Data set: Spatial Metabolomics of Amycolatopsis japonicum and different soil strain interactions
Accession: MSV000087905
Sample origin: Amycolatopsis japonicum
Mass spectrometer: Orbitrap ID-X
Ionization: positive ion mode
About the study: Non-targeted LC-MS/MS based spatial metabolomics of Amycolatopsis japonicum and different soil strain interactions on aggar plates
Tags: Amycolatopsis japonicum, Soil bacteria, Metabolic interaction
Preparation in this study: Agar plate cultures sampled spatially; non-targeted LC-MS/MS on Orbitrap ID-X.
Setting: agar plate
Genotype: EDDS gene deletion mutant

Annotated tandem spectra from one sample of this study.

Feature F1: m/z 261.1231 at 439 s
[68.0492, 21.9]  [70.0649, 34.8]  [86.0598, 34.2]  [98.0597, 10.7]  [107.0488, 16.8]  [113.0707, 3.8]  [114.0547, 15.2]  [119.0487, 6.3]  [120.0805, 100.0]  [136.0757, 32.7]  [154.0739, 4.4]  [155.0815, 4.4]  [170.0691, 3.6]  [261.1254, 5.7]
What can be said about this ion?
Ion formula C14H17N2O3+; adduct and structure open. Confidence 1.00.

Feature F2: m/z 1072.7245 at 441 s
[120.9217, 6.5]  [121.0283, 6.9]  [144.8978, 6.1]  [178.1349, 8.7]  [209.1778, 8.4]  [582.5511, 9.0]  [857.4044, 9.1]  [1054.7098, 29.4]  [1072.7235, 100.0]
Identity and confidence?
Not annotated.

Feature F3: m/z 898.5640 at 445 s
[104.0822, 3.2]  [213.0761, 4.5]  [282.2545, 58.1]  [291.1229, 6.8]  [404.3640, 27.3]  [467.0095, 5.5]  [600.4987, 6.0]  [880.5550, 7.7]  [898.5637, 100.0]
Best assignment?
No confident match or formula.

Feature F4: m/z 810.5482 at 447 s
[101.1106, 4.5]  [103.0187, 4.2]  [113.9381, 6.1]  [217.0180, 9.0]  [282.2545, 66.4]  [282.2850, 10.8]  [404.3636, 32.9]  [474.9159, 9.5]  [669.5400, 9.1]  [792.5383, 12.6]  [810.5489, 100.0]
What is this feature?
No annotation.

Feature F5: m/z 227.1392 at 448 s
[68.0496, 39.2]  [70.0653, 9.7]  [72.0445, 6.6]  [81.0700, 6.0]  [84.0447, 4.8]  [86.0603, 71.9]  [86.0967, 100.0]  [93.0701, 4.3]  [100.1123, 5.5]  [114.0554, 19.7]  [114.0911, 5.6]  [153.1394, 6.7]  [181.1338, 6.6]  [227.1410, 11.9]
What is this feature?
[M+H]+ of C11H18N2O3. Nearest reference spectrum cyclo(L-Leu-L-4-Hyp), C1C(O)CN2C(=O)C(CC(C)C)NC(=O)C12; the fit is partial, so an isomer is as likely.

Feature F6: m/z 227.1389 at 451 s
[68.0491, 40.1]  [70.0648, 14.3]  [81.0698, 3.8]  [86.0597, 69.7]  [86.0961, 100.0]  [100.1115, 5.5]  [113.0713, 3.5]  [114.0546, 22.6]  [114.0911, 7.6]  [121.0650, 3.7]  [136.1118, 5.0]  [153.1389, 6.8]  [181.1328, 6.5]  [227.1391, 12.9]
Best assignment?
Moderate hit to cyclo(L-Leu-L-4-Hyp), CC(C)CC1NC(=O)C2CC(O)CN2C1=O; C11H18N2O3 as [M+H]+. The formula is firmer than the structure.

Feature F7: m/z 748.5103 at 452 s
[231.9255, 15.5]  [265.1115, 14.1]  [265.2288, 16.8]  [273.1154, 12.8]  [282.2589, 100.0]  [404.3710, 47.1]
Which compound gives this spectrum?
Not annotated.

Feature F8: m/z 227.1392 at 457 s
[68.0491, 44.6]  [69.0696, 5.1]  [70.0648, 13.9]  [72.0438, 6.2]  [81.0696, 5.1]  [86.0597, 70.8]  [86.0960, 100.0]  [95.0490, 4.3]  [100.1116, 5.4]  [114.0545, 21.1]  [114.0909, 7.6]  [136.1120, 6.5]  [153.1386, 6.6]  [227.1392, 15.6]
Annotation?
Formula C11H18N2O3, ion [M+H]+. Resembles cyclo(L-Leu-L-4-Hyp) (OC1CC2C(=O)NC(CC(C)C)C(=O)N2C1) but not peak for peak; possibly an isomer.

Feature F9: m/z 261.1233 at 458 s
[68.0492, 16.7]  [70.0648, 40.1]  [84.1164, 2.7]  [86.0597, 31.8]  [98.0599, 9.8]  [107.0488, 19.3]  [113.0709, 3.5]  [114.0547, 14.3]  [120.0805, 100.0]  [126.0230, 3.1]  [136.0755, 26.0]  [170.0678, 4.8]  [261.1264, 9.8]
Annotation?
Ion formula C14H17N2O3+; adduct and structure open. Confidence 1.00.

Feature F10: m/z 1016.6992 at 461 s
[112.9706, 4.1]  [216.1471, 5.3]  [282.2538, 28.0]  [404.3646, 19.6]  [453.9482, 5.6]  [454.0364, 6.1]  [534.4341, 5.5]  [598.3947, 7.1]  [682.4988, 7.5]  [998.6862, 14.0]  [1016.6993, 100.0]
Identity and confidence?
No annotation.

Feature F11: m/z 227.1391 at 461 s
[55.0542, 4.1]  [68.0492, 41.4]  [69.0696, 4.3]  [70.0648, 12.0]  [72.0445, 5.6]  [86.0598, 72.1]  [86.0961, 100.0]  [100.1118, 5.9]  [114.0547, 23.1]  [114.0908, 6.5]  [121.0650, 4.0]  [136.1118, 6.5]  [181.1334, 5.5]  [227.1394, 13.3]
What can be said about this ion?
Level 3: C11H18N2O3 | [M+H]+ | cyclo(L-Leu-L-4-Hyp) or isomer | CC(C)CC1NC(=O)C2CC(O)CN2C1=O

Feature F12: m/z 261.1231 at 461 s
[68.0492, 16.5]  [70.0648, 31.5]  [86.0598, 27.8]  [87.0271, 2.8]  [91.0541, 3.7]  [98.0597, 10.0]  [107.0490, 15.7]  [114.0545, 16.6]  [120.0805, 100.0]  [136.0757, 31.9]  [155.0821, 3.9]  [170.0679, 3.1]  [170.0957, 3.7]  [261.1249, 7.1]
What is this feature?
Ion formula C14H17N2O3+; adduct and structure open. Confidence 1.00.

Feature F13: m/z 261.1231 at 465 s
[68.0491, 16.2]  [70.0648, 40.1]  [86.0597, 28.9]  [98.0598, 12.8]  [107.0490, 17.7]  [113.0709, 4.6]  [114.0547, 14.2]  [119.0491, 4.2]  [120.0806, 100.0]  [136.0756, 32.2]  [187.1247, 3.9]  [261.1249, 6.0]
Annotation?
Ion formula C14H17N2O3+; adduct and structure open. Confidence 1.00.

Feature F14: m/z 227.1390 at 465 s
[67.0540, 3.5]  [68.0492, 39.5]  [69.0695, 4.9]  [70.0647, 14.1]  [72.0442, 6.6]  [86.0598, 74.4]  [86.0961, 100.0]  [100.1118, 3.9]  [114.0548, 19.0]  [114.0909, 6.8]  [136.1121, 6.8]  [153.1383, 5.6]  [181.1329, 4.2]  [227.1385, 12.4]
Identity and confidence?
Level 3: C11H18N2O3 | [M+H]+ | cyclo(L-Leu-L-4-Hyp) or isomer | CC(C)CC1NC(=O)C2CC(O)CN2C1=O

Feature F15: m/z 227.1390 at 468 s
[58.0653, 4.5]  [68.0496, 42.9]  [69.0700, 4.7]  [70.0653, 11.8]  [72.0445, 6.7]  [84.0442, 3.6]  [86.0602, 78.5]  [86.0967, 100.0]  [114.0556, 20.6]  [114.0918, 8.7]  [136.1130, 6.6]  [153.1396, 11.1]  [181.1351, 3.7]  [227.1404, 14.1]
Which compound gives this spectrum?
Formula C11H18N2O3, ion [M+H]+. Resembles cyclo(L-Leu-L-4-Hyp) (CC(C)CC1NC(=O)C2CC(O)CN2C1=O) but not peak for peak; possibly an isomer.

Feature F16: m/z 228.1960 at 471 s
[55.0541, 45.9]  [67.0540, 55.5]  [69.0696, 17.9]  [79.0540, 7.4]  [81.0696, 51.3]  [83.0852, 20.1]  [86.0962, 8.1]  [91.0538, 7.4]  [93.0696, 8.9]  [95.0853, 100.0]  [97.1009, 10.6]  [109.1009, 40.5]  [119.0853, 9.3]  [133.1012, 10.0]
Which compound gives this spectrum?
Ion formula C13H26NO2+; adduct and structure open. Confidence 1.00.

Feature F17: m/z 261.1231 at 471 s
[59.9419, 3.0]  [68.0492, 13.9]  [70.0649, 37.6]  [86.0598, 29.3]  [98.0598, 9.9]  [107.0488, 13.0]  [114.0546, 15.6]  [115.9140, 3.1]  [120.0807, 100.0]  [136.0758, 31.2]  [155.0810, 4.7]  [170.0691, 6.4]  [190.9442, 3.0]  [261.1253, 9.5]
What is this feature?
Ion formula C14H17N2O3+; adduct and structure open. Confidence 1.00.

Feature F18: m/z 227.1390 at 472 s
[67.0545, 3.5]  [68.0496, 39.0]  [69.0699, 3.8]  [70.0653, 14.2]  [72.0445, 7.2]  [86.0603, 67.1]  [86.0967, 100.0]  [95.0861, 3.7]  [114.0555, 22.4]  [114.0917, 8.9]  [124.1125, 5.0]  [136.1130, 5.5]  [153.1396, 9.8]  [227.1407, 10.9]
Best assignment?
C11H18N2O3, [M+H]+: cyclo(L-Leu-L-4-Hyp) or an isomer (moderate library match). CC(C)CC1NC(=O)C2CC(O)CN2C1=O

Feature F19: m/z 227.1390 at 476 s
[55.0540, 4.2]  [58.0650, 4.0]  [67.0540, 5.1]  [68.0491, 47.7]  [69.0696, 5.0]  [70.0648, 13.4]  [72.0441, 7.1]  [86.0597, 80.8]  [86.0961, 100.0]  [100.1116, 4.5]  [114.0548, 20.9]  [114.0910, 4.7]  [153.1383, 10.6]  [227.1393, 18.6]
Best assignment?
Tentative: cyclo(L-Leu-L-4-Hyp) (C11H18N2O3, [M+H]+), CC(C)CC1NC(=O)C2CC(O)CN2C1=O, or a close isomer.

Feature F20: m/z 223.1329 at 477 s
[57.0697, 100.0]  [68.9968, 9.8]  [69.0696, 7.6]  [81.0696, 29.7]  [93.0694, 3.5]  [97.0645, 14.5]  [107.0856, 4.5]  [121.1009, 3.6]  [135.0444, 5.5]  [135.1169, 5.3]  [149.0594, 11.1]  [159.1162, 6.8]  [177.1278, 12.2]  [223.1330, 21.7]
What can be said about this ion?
Ion formula C13H19O3+; adduct and structure open. Confidence 1.00.

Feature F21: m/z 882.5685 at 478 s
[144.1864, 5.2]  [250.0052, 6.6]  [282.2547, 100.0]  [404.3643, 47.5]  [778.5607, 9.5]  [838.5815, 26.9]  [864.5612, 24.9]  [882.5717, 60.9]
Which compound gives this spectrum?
Not annotated.

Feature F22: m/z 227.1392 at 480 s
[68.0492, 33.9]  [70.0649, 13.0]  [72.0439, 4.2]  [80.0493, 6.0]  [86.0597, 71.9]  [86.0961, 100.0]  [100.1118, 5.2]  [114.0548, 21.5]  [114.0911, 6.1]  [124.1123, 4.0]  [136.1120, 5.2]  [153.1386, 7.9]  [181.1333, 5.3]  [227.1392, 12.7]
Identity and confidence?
Tentative: cyclo(L-Leu-L-4-Hyp) (C11H18N2O3, [M+H]+), CC(C)CC1NC(=O)C2CC(O)CN2C1=O, or a close isomer.

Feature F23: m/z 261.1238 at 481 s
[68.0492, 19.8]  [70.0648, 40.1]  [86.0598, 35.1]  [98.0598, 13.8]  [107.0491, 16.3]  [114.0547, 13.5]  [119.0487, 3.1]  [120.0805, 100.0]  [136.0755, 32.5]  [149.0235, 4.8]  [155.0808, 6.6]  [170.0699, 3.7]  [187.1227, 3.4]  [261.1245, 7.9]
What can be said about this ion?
C14H17N2O3+; most likely C14H16N2O3 as [M+H]+. No structure assigned. Confidence 0.94.
Candidates for C14H16N2O3 [M+H]+, with the chance of each: 0.30 cyclo(Phe-4-Hyp), O=C1C(Cc2ccccc2)N=C(O)C2CC(O)CN12; 0.27 cyclo(tyrosyl-prolyl), O=C1NC(Cc2ccc(O)cc2)C(=O)N2CCCC12; 0.09 cyclo(-L-Phe-D-6-Hyp), O=C1C(Cc2ccccc2)N=C(O)C2(O)CCCN12; 0.03 O=C1NC(Cc2ccccc2)C(=O)N2CCC(O)C12; 0.31 none of these

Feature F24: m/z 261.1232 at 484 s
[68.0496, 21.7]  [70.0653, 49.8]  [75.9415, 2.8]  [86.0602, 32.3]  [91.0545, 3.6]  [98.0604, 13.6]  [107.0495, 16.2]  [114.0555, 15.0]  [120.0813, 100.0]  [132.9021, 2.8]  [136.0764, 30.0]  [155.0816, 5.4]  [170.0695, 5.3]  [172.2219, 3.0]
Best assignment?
C14H17N2O3+; most likely C14H16N2O3 as [M+H]+. No structure assigned. Confidence 0.94.
Candidates for C14H16N2O3 [M+H]+, with the chance of each: 0.30 cyclo(Phe-4-Hyp), O=C1C(Cc2ccccc2)N=C(O)C2CC(O)CN12; 0.27 cyclo(tyrosyl-prolyl), O=C1NC(Cc2ccc(O)cc2)C(=O)N2CCCC12; 0.09 cyclo(-L-Phe-D-6-Hyp), O=C1C(Cc2ccccc2)N=C(O)C2(O)CCCN12; 0.03 O=C1NC(Cc2ccccc2)C(=O)N2CCC(O)C12; 0.31 none of these

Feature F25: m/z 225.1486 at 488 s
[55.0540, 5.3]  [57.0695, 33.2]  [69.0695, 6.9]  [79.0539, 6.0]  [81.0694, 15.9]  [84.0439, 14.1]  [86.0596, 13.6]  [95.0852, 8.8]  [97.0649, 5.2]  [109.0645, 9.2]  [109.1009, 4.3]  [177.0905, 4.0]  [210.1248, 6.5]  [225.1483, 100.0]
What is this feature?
C13H21O3+; most likely C13H20O3 as [M+H]+. No structure assigned. Confidence 0.97.

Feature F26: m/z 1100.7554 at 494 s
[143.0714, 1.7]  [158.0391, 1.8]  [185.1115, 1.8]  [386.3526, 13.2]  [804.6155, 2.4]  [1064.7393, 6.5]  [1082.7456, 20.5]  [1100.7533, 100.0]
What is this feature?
Not annotated.

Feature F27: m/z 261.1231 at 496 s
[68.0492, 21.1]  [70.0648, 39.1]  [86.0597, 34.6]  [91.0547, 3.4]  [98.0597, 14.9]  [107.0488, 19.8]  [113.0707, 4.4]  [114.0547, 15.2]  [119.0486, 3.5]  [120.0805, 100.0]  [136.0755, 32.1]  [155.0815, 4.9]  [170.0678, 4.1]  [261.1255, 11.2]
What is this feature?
Ion formula C14H17N2O3+; adduct and structure open. Confidence 1.00.

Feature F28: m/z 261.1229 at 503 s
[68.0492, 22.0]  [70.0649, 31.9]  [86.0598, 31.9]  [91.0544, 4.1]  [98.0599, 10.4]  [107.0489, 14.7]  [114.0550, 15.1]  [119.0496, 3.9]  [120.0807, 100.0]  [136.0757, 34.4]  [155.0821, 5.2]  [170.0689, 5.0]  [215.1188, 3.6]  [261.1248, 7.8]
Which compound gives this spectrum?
C14H17N2O3+; most likely C14H16N2O3 as [M+H]+. No structure assigned. Confidence 0.94.
Candidates for C14H16N2O3 [M+H]+, with the chance of each: 0.30 cyclo(Phe-4-Hyp), O=C1C(Cc2ccccc2)N=C(O)C2CC(O)CN12; 0.27 cyclo(tyrosyl-prolyl), O=C1NC(Cc2ccc(O)cc2)C(=O)N2CCCC12; 0.09 cyclo(-L-Phe-D-6-Hyp), O=C1C(Cc2ccccc2)N=C(O)C2(O)CCCN12; 0.03 O=C1NC(Cc2ccccc2)C(=O)N2CCC(O)C12; 0.31 none of these

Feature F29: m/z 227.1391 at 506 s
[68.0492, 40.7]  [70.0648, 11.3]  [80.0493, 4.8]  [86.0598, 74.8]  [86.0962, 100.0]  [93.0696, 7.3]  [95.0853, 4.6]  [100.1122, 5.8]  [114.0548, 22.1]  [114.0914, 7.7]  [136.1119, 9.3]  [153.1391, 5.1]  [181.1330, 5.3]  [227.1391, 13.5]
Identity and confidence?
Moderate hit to cyclo(L-Leu-L-4-Hyp), C1(=O)NC(CC(C)C)C(=O)N2CC(O)CC12; C11H18N2O3 as [M+H]+. The formula is firmer than the structure.

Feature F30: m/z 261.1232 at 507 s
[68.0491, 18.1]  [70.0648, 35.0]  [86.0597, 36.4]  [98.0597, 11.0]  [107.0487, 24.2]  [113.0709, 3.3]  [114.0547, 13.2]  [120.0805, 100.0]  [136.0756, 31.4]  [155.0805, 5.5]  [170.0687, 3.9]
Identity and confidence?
Ion formula C14H17N2O3+; adduct and structure open. Class: Carboxylic acids and derivatives. Confidence 1.00.

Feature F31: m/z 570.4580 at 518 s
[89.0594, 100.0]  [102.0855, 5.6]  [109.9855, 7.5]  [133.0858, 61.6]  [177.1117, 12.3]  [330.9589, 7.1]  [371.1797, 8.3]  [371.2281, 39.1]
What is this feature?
C29H64NO9+; most likely C29H60O9 as [M+NH4]+. No structure assigned. Class: Organooxygen compounds. Confidence 0.94.
Candidates for C29H60O9 [M+NH4]+, with the chance of each: 0.26 CCCCCCCCCCCC(C)OCCOCCOCCOCCOCCOCCOCCOCCO; 0.14 CCCCCCCCCCCCCOCCOCCOCCOCCOCCOCCOCCOCCO; 0.04 CCCCCCCCCCC(CC)OCCOCCOCCOCCOCCOCCOCCOCCO (in silico); 0.03 CCCCCCC(CCCCCC)OCCOCCOCCOCCOCCOCCOCCOCCO (in silico); 0.53 none of these

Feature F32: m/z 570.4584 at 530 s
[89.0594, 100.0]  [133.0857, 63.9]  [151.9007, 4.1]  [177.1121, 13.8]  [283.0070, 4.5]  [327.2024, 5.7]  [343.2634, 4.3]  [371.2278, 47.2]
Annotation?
C29H64NO9+; most likely C29H60O9 as [M+NH4]+. No structure assigned. Class: Organooxygen compounds. Confidence 0.95.
Candidates for C29H60O9 [M+NH4]+, with the chance of each: 0.26 CCCCCCCCCCCC(C)OCCOCCOCCOCCOCCOCCOCCOCCO; 0.14 CCCCCCCCCCCCCOCCOCCOCCOCCOCCOCCOCCOCCO; 0.04 CCCCCCCCCCC(CC)OCCOCCOCCOCCOCCOCCOCCOCCO (in silico); 0.03 CCCCCCC(CCCCCC)OCCOCCOCCOCCOCCOCCOCCOCCO (in silico); 0.53 none of these

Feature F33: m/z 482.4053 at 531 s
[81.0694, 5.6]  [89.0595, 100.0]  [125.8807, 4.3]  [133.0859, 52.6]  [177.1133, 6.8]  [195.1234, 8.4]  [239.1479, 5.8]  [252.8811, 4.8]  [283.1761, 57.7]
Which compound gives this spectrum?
C25H56NO7+; most likely C25H52O7 as [M+NH4]+. No structure assigned. Confidence 0.92.
Candidates for C25H52O7 [M+NH4]+, with the chance of each: 0.28 CCCCCCCCCCCCCOCCOCCOCCOCCOCCOCCO; 0.06 CCCCCCCCCCCC(C)OCCOCCOCCOCCOCCOCCO (in silico); 0.66 none of these
